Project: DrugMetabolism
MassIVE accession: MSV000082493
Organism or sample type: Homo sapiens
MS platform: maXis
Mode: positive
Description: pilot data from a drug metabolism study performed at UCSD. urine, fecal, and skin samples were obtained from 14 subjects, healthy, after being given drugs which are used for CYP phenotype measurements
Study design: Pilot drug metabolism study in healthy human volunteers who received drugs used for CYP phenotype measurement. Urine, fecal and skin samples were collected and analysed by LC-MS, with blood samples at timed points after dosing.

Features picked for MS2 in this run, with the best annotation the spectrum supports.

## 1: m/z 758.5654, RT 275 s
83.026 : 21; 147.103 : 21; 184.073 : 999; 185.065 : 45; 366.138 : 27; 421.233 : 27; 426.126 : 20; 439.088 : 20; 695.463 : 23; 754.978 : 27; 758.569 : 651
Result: Lipid: PC 34:2 (C42H80NO8P, [M+H]+).

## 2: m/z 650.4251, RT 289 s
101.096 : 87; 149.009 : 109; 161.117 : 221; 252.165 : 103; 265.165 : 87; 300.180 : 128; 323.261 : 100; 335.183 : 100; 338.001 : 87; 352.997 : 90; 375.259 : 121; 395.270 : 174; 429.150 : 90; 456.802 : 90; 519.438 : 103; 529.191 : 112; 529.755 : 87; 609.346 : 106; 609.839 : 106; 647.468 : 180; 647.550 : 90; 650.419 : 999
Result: Unassigned.

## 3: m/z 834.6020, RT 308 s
117.093 : 55; 184.070 : 999; 185.074 : 197; 372.723 : 74; 387.950 : 64; 433.178 : 61; 459.208 : 57 (C22H36O8P+); 521.360 : 55 (C27H54O7P+); 551.344 : 55 (C31H52O6P+); 575.500 : 86 (C37H67O4+); 579.521 : 61; 594.334 : 70; 717.153 : 75; 723.569 : 72; 759.456 : 55; 767.273 : 68; 773.504 : 94; 790.064 : 74; 830.559 : 61; 832.548 : 206; 833.036 : 215; 834.601 : 758 (precursor)
Result: Level 3: PC 40:6 | C48H84NO8P | [M+H]+. Sum composition; the individual chains are not resolved.
